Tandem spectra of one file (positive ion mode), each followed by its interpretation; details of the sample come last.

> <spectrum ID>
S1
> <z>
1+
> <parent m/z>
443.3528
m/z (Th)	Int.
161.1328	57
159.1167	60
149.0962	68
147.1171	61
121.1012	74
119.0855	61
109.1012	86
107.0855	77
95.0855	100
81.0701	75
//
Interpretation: Precursor ion composition C29H47O3+; no structure assigned. tR 4.4 min.
Peak assignments: 81.0701 = C6H9+; 95.0855 = C7H11+; 107.0855 = C8H11+; 109.1012 = C8H13+; 119.0855 = C9H11+; 147.1171 = C11H15+; 149.0962 = C10H13O+; 159.1167 = C12H15+; 161.1328 = C12H17+

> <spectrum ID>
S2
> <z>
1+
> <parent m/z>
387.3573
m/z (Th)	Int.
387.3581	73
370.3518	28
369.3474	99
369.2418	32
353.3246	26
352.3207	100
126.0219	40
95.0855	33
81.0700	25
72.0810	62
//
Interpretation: Likely formula C22H46N2O3 ([M+H]+, ion C22H47N2O3+). (p = 0.91). tR 4.6 min.
Peak assignments: 72.0810 = C4H10N+; 81.0700 = C6H9+; 95.0855 = C7H11+; 352.3207 = C22H42NO2+ loss of H2O + NH3; 369.3474 = C22H45N2O2+ loss of H2O; 387.3581 = precursor

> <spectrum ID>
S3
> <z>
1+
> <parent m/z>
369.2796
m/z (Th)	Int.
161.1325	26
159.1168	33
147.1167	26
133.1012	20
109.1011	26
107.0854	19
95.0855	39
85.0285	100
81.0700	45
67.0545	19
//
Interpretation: The ion is C25H37O2+. Likely class: Steroids and steroid derivatives. (p = 0.91). tR 4.6 min.
Peak assignments: 67.0545 = C5H7+; 81.0700 = C6H9+; 85.0285 = C4H5O2+; 95.0855 = C7H11+; 107.0854 = C8H11+; 109.1011 = C8H13+; 147.1167 = C11H15+; 159.1168 = C12H15+; 161.1325 = C12H17+

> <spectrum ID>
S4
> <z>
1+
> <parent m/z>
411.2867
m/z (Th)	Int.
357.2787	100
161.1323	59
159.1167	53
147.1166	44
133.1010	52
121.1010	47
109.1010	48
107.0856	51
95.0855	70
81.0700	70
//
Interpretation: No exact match. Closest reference: enoxolone, CC1(C(=O)O)CCC2(C)CCC3(C)C(=CC(=O)C4C5(C)CCC(O)C(C)(C)C5CCC43C)C2C1 ([M+H-H2O]+ 453.3363), shifted by -42.0470 (-C3H6). (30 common, 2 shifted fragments) That gives C27H39O3+. The link is tentative. tR 4.6 min.
Peak assignments: 81.0700 = C6H9+; 95.0855 = C7H11+; 107.0856 = C8H11+; 109.1010 = C8H13+; 147.1166 = C11H15+; 159.1167 = C12H15+; 161.1323 = C12H17+

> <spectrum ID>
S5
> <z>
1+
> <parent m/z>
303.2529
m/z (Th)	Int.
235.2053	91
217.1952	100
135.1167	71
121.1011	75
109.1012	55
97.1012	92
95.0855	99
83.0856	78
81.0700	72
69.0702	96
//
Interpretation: Likely formula C17H34O4 ([M+H]+, ion C17H35O4+). Likely class: Fatty Acyls. (p = 1.00). tR 4.7 min.
Possible structures for C17H34O4 [M+H]+ (probability): methyl 10,16-dihydroxyhexadecanoate, COC(=O)CCCCCCCCC(O)CCCCCCO, p=28%; methyl 9,16-dihydroxyhexadecanoate, COC(=O)CCCCCCCC(O)CCCCCCCO, p=14%; methyl 7,16-dihydroxyhexadecanoate, COC(=O)CCCCCC(O)CCCCCCCCCO, p=4%; methyl 8,16-dihydroxyhexadecanoate, COC(=O)CCCCCCC(O)CCCCCCCCO, p=3%; other, p=51%
Peak assignments: 69.0702 = C5H9+; 81.0700 = C6H9+; 83.0856 = C6H11+; 95.0855 = C7H11+; 97.1012 = C7H13+; 109.1012 = C8H13+; 135.1167 = C10H15+; 217.1952 = C16H25+ loss of CH10O4; 235.2053 = C16H27O+ loss of CH8O3

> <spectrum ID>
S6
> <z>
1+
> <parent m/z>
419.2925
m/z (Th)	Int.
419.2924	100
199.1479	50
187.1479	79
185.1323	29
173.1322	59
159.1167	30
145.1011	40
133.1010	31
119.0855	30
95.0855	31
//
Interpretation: The ion is C29H39O2+. (p = 0.91). tR 4.7 min.
Peak assignments: 95.0855 = C7H11+; 119.0855 = C9H11+; 145.1011 = C11H13+; 159.1167 = C12H15+; 173.1322 = C13H17+; 185.1323 = C14H17+; 187.1479 = C14H19+; 199.1479 = C15H19+; 419.2924 = precursor

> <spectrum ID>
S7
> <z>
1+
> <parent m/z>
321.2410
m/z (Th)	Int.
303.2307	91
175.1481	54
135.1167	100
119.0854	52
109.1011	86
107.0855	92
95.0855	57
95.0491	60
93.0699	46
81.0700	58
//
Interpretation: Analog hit: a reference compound | CC(C=O)=CCCC(C)C1CCC(C)C12CC=C(C)C(O)C2 | [M+H-H2O]+ | delta +34.0055 | +H2O2. 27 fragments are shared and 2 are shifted. Ion formula C20H33O3+. The link is tentative. tR 4.8 min.
Peak assignments: 81.0700 = C6H9+; 93.0699 = C7H9+; 95.0855 = C7H11+; 107.0855 = C8H11+; 109.1011 = C8H13+; 119.0854 = C9H11+; 135.1167 = C10H15+; 175.1481 = C13H19+; 303.2307 = C20H31O2+ loss of H2O

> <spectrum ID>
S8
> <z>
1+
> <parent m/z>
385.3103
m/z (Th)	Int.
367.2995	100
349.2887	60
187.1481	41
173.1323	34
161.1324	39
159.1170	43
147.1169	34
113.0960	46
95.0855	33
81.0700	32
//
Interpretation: The ion is C26H41O2+. Likely class: Steroids and steroid derivatives. (p = 0.99). tR 4.8 min.
Peak assignments: 81.0700 = C6H9+; 95.0855 = C7H11+; 113.0960 = C7H13O+; 147.1169 = C11H15+; 159.1170 = C12H15+; 161.1324 = C12H17+; 173.1323 = C13H17+; 187.1481 = C14H19+; 349.2887 = C26H37+ loss of 2 H2O; 367.2995 = C26H39O+ loss of H2O

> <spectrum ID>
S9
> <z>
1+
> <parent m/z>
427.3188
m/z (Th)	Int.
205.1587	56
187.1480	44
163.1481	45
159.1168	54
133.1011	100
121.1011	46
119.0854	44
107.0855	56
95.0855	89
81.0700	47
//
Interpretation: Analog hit: Asiatic Acid | CC1CCC2(C(=O)O)CCC3(C)C(=CCC4C5(C)CC(O)C(O)C(C)(CO)C5CCC43C)C2C1C | [M+H-H2O]+ | delta -44.0262 | -C2H4O. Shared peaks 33, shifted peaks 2. That gives C28H43O3+. The scaffold is a hypothesis. tR 4.9 min.
Peak assignments: 81.0700 = C6H9+; 95.0855 = C7H11+; 107.0855 = C8H11+; 119.0854 = C9H11+; 159.1168 = C12H15+; 163.1481 = C12H19+; 187.1480 = C14H19+; 205.1587 = C14H21O+

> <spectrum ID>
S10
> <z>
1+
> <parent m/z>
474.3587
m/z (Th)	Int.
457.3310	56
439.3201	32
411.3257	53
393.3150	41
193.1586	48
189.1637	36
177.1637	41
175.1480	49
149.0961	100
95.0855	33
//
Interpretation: Likely formula C29H44O4 ([M+NH4]+, ion C29H48NO4+). (p = 0.97). tR 5.1 min.
Possible structures for C29H44O4 [M+NH4]+ (probability): CC(C)=CCCC1=C2C(CC3(C)C2CC(O)C2C4(C)CCC(O)C(C)C4CCC23C)OC1=O, p=6%; 30-Norhederagenin, C=C1CCC2(C(=O)O)CCC3(C)C(=CCC4C5(C)CCC(O)C(C)(CO)C5CCC43C)C2C1, p=3%; CC1CCCC2(C(=O)O)CCC3(C)C(=CCC4C5(C)CC(=O)C(O)C(C)(C)C5CCC43C)C12, p=3%; other, p=88%
Peak assignments: 95.0855 = C7H11+; 149.0961 = C10H13O+; 175.1480 = C13H19+; 177.1637 = C13H21+; 189.1637 = C14H21+; 193.1586 = C13H21O+; 393.3150 = C28H41O+ loss of CH7NO3; 411.3257 = C28H43O2+ loss of CH5NO2; 439.3201 = C29H43O3+ loss of H2O + NH3; 457.3310 = C29H45O4+ loss of NH3

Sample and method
Species: Mus musculus
MS platform: Q Exactive
Preparation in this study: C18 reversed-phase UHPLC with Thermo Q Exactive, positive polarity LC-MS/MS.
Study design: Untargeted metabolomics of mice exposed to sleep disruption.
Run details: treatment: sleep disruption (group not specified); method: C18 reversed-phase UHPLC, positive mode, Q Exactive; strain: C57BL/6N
Data set: ONR MouseStudy
